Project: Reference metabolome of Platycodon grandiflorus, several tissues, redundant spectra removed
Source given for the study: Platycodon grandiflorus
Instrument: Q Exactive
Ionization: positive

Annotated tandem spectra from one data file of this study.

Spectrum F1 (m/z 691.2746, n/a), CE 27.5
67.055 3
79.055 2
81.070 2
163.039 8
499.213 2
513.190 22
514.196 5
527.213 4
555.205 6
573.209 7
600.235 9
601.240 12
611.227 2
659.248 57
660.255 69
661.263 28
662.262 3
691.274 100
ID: Unassigned.

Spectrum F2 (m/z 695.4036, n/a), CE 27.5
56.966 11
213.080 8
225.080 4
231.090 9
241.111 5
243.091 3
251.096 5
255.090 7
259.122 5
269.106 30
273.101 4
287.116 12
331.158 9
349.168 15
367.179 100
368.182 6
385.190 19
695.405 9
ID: Unknown.

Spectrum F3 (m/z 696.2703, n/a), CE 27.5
55.019 2
79.055 5 C6H7+
91.055 2
103.055 7 C8H7+
105.070 60 C8H9+
106.074 2
115.055 12 C9H7+
118.042 4
131.049 2
133.065 58 C9H9O+
134.068 2
143.060 5
161.060 100 C10H9O2+
162.063 5
193.086 74 C11H13O3+
194.090 4
ID: C29H46NO18+; most likely C29H42O18 as [M+NH4]+. No structure assigned. Likely class: Organooxygen compounds. Confidence 0.98.
Chance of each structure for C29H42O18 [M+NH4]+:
- 48% Tangshenoside I, COc1cc(C=CCOC(=O)CC(C)(CC(=O)O)OC2OC(CO)C(O)C(O)C2O)cc(OC)c1OC1OC(CO)C(O)C(O)C1O
- 4% COc1cc(C=CCOC(=O)CC(C)(CC(=O)O)OC2C(CO)OC(O)C(O)C2O)cc(OC)c1OC1OC(CO)C(O)C(O)C1O
- 48% something else

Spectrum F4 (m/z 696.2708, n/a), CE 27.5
79.055 5 C6H7+
91.055 2
103.055 6 C8H7+
105.070 53 C8H9+
115.054 12 C9H7+
118.041 4
133.065 53 C9H9O+
143.060 5
161.060 100 C10H9O2+
162.063 4
193.086 83 C11H13O3+
194.089 3
287.055 11
ID: C29H46NO18+; most likely C29H42O18 as [M+NH4]+. No structure assigned. Likely class: Organooxygen compounds. Confidence 0.98.
Chance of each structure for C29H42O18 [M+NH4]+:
- 48% Tangshenoside I, COc1cc(C=CCOC(=O)CC(C)(CC(=O)O)OC2OC(CO)C(O)C(O)C2O)cc(OC)c1OC1OC(CO)C(O)C(O)C1O
- 4% COc1cc(C=CCOC(=O)CC(C)(CC(=O)O)OC2C(CO)OC(O)C(O)C2O)cc(OC)c1OC1OC(CO)C(O)C(O)C1O
- 48% something else

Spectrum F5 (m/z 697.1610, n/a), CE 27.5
100.113 4
153.018 3
210.149 2
287.055 100 C15H11O6+
288.058 7
449.108 34 C21H21O11+
450.111 3
697.161 3 precursor
ID: C30H33O19+; most likely C30H32O19 as [M+H]+. No structure assigned. Likely class: Flavonoids. Confidence 0.85.

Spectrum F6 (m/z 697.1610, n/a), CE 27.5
100.113 4
153.018 3
210.149 2
287.055 100 C15H11O6+
288.058 7
449.108 34 C21H21O11+
450.111 3
697.161 3 precursor
ID: C30H33O19+; most likely C30H32O19 as [M+H]+. No structure assigned. Confidence 0.85.

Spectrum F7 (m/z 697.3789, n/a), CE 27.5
81.071 16 C6H9+
93.071 17 C7H9+
95.086 46 C7H11+
105.070 24 C8H9+
107.086 22 C8H11+
109.102 16 C8H13+
119.086 48 C9H11+
121.101 16 C9H13+
131.086 18 C10H11+
133.101 22 C10H13+
145.101 29 C11H13+
159.117 20 C12H15+
187.148 39 C14H19+
203.143 37 C14H19O+
455.316 100 C29H43O4+
467.316 16 C30H43O4+
485.326 84 C30H45O5+
503.337 44 C30H47O6+
ID: C36H57O13+; most likely C36H56O13 as [M+H]+. No structure assigned. Likely class: Steroids and steroid derivatives. Confidence 1.00.

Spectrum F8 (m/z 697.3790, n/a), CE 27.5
81.071 20 C6H9+
93.070 20 C7H9+
95.086 45 C7H11+
105.070 30 C8H9+
107.086 21 C8H11+
119.086 45 C9H11+
121.101 15 C9H13+
131.086 17 C10H11+
133.101 20 C10H13+
145.101 33 C11H13+
159.117 20 C12H15+
173.133 14 C13H17+
187.148 36 C14H19+
203.143 38 C14H19O+
455.316 100 C29H43O4+
467.316 16 C30H43O4+
485.326 84 C30H45O5+
503.337 43 C30H47O6+
ID: C36H57O13+; most likely C36H56O13 as [M+H]+. No structure assigned. Confidence 1.00.

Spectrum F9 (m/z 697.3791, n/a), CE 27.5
81.071 17 C6H9+
93.070 21 C7H9+
95.086 44 C7H11+
105.070 27 C8H9+
107.086 27 C8H11+
119.086 48 C9H11+
131.086 23 C10H11+
133.101 21 C10H13+
145.101 32 C11H13+
159.117 18 C12H15+
173.133 18 C13H17+
185.133 16 C14H17+
187.148 65 C14H19+
203.143 40 C14H19O+
455.316 41 C29H43O4+
469.295 64 C29H41O5+
499.306 38 C30H43O6+
517.316 100 C30H45O7+
ID: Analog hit: 3-O-beta-D-Glucopyranosylplatycodigenin | CC1(C)CCC2(C(=O)O)C(O)CC3(C)C(=CCC4C5(C)CC(O)C(OC6OC(CO)C(O)C(O)C6O)C(CO)(CO)C5CCC43C)C2C1 | [M+H]+ | delta +13.9793 | +O -H2. So [M+H]+ of C36H56O13. Suggests CH2 oxidized to a carbonyl. The link is tentative.

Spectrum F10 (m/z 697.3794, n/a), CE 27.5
81.071 18 C6H9+
93.070 18 C7H9+
95.086 44 C7H11+
105.070 26 C8H9+
107.086 26 C8H11+
119.086 40 C9H11+
131.086 22 C10H11+
133.101 21 C10H13+
143.086 16 C11H11+
145.101 35 C11H13+
159.117 21 C12H15+
173.133 17 C13H17+
187.148 61 C14H19+
203.143 52 C14H19O+
455.316 50 C29H43O4+
469.296 72 C29H41O5+
499.306 36 C30H43O6+
517.316 100 C30H45O7+
ID: Level 3: related to the [M+H]+ ion of 3-O-beta-D-Glucopyranosylplatycodigenin, CC1(C)CCC2(C(=O)O)C(O)CC3(C)C(=CCC4C5(C)CC(O)C(OC6OC(CO)C(O)C(O)C6O)C(CO)(CO)C5CCC43C)C2C1, with +O -H2 (+13.9793 Da). Likely C36H56O13, observed as [M+H]+. Most simply CH2 oxidized to a carbonyl, position undetermined. Treat the relationship as a lead only.

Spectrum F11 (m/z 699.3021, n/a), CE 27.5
473.200 5
487.219 5
488.226 3
499.221 3
501.192 9 C30H29O7+
502.200 2
515.208 9 C31H31O7+
516.216 9
517.225 3
533.220 3
547.235 4
575.229 10 C33H35O9+
576.236 2
607.254 5
635.250 100 C36H35N4O7+ loss of C2H8O2
636.253 16
649.266 3
667.278 5 C37H39N4O8+ loss of CH4O
ID: C38H43N4O9+; most likely C38H42N4O9 as [M+H]+. No structure assigned. Likely class: Tetrapyrroles and derivatives. Confidence 0.92.
Chance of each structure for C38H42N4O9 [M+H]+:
- 9% COC(=O)CCC1=C(CC(=O)OC)c2cc3[nH]c(cc4nc(cc5[nH]c(cc1n2)c(CCC(=O)OC)c5CC(=O)OC)C(C)(C)C4=O)c(C)c3C
- 5% COC(=O)CCC1=C(CC(=O)OC)c2cc3[nH]c(cc4nc(cc5[nH]c(cc1n2)c(CCC(=O)OC)c5CC(=O)OC)C(=O)C4(C)C)c(C)c3C
- 5% CCc1c(C)c2cc3[nH]c(cc4nc(c(C(=O)C(=O)OC)c5nc(cc1[nH]2)C(C)=C5C(=O)OC)C(CCC(=O)OC)C4C)c(C)c3CC(=O)OC (in silico)
- 4% CCc1c(C)c2cc3[nH]c(cc4nc(c(C(C(=O)OC)C(=O)OC)c5nc(cc1[nH]2)C(C)=C5C(=O)OC)C(CCC(=O)OC)C4C)c(C)c3C=O (in silico)
- 77% something else

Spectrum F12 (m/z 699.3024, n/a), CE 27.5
195.092 7 C13H11N2+
209.108 12 C14H13N2+
223.122 12
224.095 12 C14H12N2O+•
224.130 11
225.102 8 C14H13N2O+
225.139 22 C15H17N2+
253.133 22 C16H17N2O+
529.222 8
542.189 7
557.217 7
585.212 9
617.239 68 C33H35N3O9+•
618.244 11
649.265 71 C37H37N4O7+ loss of CH6O2
650.266 11
667.276 100 C37H39N4O8+ loss of CH4O
668.272 12
ID: C38H43N4O9+; most likely C38H42N4O9 as [M+H]+. No structure assigned. Likely class: Tetrapyrroles and derivatives. Confidence 0.94.

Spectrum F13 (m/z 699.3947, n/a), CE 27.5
95.086 34 C7H11+
105.070 63 C8H9+
107.086 36 C8H11+
119.086 56 C9H11+
131.086 51 C10H11+
143.086 36 C11H11+
145.101 80 C11H13+
157.101 46 C12H13+
159.117 50 C12H15+
173.133 49 C13H17+
185.133 70 C14H17+
187.148 44 C14H19+
189.128 34 C13H17O+
199.148 42 C15H19+
203.143 51 C14H19O+
471.311 93 C29H43O5+
501.321 100 C30H45O6+
519.332 39 C30H47O7+
ID: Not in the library, but it fragments like 3-O-beta-D-Glucopyranosylplatycodigenin (CC1(C)CCC2(C(=O)O)C(O)CC3(C)C(=CCC4C5(C)CC(O)C(OC6OC(CO)C(O)C(O)C6O)C(CO)(CO)C5CCC43C)C2C1) offset by +15.9949 = +O. Likely C36H58O13, observed as [M+H]+. Treat the relationship as a lead only.

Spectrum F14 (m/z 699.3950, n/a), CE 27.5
105.070 60 C8H9+
107.086 32 C8H11+
119.086 62 C9H11+
131.086 69 C10H11+
133.101 31 C10H13+
143.086 47 C11H11+
145.101 100 C11H13+
157.101 46 C12H13+
159.117 56 C12H15+
161.096 39 C11H13O+
173.133 55 C13H17+
185.133 71 C14H17+
187.148 70 C14H19+
189.128 46 C13H17O+
199.148 48 C15H19+
203.143 63 C14H19O+
435.289 31
501.321 33 C30H45O6+
ID: C36H59O13+; most likely C36H58O13 as [M+H]+. No structure assigned. Likely class: Prenol lipids. Confidence 0.99.

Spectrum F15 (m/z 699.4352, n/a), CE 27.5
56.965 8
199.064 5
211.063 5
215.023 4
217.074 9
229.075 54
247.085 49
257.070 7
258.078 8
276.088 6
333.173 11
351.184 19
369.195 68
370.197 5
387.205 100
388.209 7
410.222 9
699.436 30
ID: Unassigned.

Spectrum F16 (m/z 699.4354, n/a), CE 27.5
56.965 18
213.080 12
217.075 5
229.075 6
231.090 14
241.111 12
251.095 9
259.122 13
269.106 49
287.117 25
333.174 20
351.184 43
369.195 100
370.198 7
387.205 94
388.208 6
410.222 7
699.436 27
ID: No annotation.

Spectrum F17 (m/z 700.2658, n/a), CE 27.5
81.071 77 C6H9+
93.070 88 C7H9+
105.070 80 C8H9+
107.086 55 C8H11+
111.081 49 C7H11O+
147.117 85 C11H15+
165.128 49 C11H17O+
169.122 52 C10H17O2+
175.112 71 C12H15O+
193.123 100 C12H17O2+
211.133 68 C12H19O3+
217.122 69 C14H17O2+
231.050 60 C9H11O7+
235.133 77 C14H19O3+
253.143 89 C14H21O4+
399.165 62 C19H27O9+
423.165 67
441.176 70 C21H29O10+
ID: Best ion formula, uncertain: C28H46NO19+. Confidence 0.76.

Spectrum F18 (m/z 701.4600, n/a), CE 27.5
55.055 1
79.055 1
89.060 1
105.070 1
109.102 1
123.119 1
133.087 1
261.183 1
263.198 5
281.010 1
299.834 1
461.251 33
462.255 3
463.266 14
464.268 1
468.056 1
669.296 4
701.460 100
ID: No annotation.

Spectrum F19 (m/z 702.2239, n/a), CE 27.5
69.034 7 C4H5O+
85.029 25 C4H5O2+
123.044 9 C7H7O2+
135.044 18 C8H7O2+
181.065 8 C13H9O+
205.065 14 C15H9O+
223.075 16 C15H11O2+
233.060 14 C16H9O2+
245.081 26 C14H13O4+
251.070 44 C16H11O3+
261.054 8 C17H9O3+
269.081 36 C16H13O4+
279.065 76 C17H11O4+
297.076 92 C17H13O5+
307.060 20 C18H11O5+
325.071 100 C18H13O6+
326.074 8
343.081 39 C18H15O7+
ID: C30H40NO18+; most likely C30H36O18 as [M+NH4]+. No structure assigned. Confidence 0.98.

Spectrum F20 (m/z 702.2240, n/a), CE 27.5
69.034 9 C4H5O+
85.029 24 C4H5O2+
97.029 8 C5H5O2+
123.044 8 C7H7O2+
135.044 17 C8H7O2+
137.024 12 C7H5O3+
181.065 8 C13H9O+
205.065 14 C15H9O+
223.076 15 C15H11O2+
233.060 13 C16H9O2+
245.081 25 C14H13O4+
251.070 41 C16H11O3+
269.081 38 C16H13O4+
279.065 74 C17H11O4+
297.076 84 C17H13O5+
307.060 23
325.071 100 C18H13O6+
343.081 42 C18H15O7+
ID: C30H40NO18+; most likely C30H36O18 as [M+NH4]+. No structure assigned. Confidence 0.98.

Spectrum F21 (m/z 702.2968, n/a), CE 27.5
91.055 7 C7H7+
119.049 6 C8H7O+
137.060 29 C8H9O2+
149.060 6 C9H9O2+
151.075 39 C9H11O2+
161.060 5 C10H9O2+
163.075 11 C10H11O2+
189.091 14 C12H13O2+
195.081 9 C14H11O+
227.107 12 C15H15O2+
253.086 6 C16H13O3+
253.122 6 C17H17O2+
255.102 11 C16H15O3+
285.112 8 C17H17O4+
287.128 22 C17H19O4+
313.143 20 C19H21O4+
331.154 100 C19H23O5+
332.157 8
ID: C32H48NO16+; most likely C32H44O16 as [M+NH4]+. No structure assigned. Confidence 0.94.

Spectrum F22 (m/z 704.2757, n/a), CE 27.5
85.029 7 C4H5O2+
91.055 6 C7H7+
103.055 38 C8H7+
119.049 9 C8H7O+
131.049 100 C9H7O+
133.029 10 C8H5O2+
137.060 18 C8H9O2+
147.044 24 C9H7O2+
149.060 41 C9H9O2+
163.075 46 C10H11O2+
165.055 5 C9H9O3+
173.060 5 C11H9O2+
177.055 8 C10H9O3+
179.071 4
185.060 4
203.070 3
297.112 4
327.122 4
ID: C31H46NO17+; most likely C31H42O17 as [M+NH4]+. No structure assigned. Confidence 0.99.

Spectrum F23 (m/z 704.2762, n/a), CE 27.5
91.055 8 C7H7+
103.055 50 C8H7+
119.050 12 C8H7O+
131.049 100 C9H7O+
133.029 18 C8H5O2+
137.060 36 C8H9O2+
147.044 40 C9H7O2+
149.060 54 C9H9O2+
162.067 6
163.075 33 C10H11O2+
165.055 9 C9H9O3+
177.055 26 C10H9O3+
179.070 5 C10H11O3+
185.060 11 C12H9O2+
203.070 5 C12H11O3+
277.086 6 C18H13O3+
309.112 7 C19H17O4+
327.123 6 C19H19O5+
ID: C31H46NO17+; most likely C31H42O17 as [M+NH4]+. No structure assigned. Confidence 0.99.

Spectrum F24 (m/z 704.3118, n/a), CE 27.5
85.029 4 C4H5O2+
103.055 6 C8H7+
105.070 4
122.036 5
131.049 9 C9H7O+
133.065 16 C9H9O+
135.080 6 C9H11O+
137.060 100 C8H9O2+
138.063 3
145.065 4 C10H9O+
151.075 6 C9H11O2+
163.075 29 C10H11O2+
189.091 3
203.107 5 C13H15O2+
295.133 15 C19H19O3+
327.159 35 C20H23O4+
328.162 3
345.170 6 C20H25O5+
ID: C32H50NO16+; most likely C32H46O16 as [M+NH4]+. No structure assigned. Likely class: Lignan glycosides. Confidence 0.97.
Chance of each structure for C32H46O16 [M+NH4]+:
- 30% Secoisolariciresinol diglucoside, COc1cc(CC(COC2OC(CO)C(O)C(O)C2O)C(COC2OC(CO)C(O)C(O)C2O)Cc2ccc(O)c(OC)c2)ccc1O
- 5% COc1cc(CC(C)(OC2OC(CO)C(O)C(O)C2O)C(C)(Cc2ccc(O)c(OC)c2)OC2OC(CO)C(O)C(O)C2O)ccc1O
- 65% something else

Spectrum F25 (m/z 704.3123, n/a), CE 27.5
85.029 6 C4H5O2+
91.055 2
103.055 6 C8H7+
105.070 3
122.037 5
131.049 9 C9H7O+
133.065 17 C9H9O+
135.081 6 C9H11O+
137.060 100 C8H9O2+
138.063 3
145.065 4
151.075 7 C9H11O2+
163.075 31 C10H11O2+
189.091 3
203.107 5 C13H15O2+
295.133 15 C19H19O3+
327.159 32 C20H23O4+
345.169 5
ID: C32H50NO16+; most likely C32H46O16 as [M+NH4]+. No structure assigned. Likely class: Lignan glycosides. Confidence 0.97.
Chance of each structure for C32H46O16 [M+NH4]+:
- 30% Secoisolariciresinol diglucoside, COc1cc(CC(COC2OC(CO)C(O)C(O)C2O)C(COC2OC(CO)C(O)C(O)C2O)Cc2ccc(O)c(OC)c2)ccc1O
- 5% COc1cc(CC(C)(OC2OC(CO)C(O)C(O)C2O)C(C)(Cc2ccc(O)c(OC)c2)OC2OC(CO)C(O)C(O)C2O)ccc1O
- 65% something else

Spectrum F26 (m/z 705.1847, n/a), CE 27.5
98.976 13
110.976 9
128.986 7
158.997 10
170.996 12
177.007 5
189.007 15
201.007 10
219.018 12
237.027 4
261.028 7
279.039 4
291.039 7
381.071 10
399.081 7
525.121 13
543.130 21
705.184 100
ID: Unassigned.

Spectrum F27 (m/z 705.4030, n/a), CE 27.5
185.043 1
259.080 1
347.095 1 C12H20NaO10+
543.350 19 C27H52NaO9+
544.354 2
705.403 100 precursor
ID: C33H62NaO14+; most likely C33H62O14 as [M+Na]+. No structure assigned. Confidence 0.99.

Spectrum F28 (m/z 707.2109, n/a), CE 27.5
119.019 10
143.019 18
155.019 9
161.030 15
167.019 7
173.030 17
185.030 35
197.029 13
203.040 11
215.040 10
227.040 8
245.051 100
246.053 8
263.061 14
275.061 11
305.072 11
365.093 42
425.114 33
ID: No annotation.

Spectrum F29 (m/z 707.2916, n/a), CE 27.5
110.097 10 C7H12N+
138.091 14 C8H12NO+
166.086 14 C9H12NO2+
237.102 14 C15H13N2O+
249.102 17 C16H13N2O+
265.097 15 C16H13N2O2+
277.097 15 C17H13N2O2+
279.113 11 C17H15N2O2+
293.093 25 C17H13N2O3+
307.107 11
339.134 14 C19H19N2O4+
351.097 13 C19H15N2O5+
397.139 17 C21H21N2O6+
472.150 15 C26H22N3O6+
550.218 100 C29H32N3O8+
551.225 53 C26H35N2O11+
568.229 31 C29H34N3O9+
657.256 16 C35H37N4O9+ loss of CH6O2
ID: C36H43N4O11+; most likely C36H42N4O11 as [M+H]+. No structure assigned. Likely class: Tetrapyrroles and derivatives. Confidence 0.94.
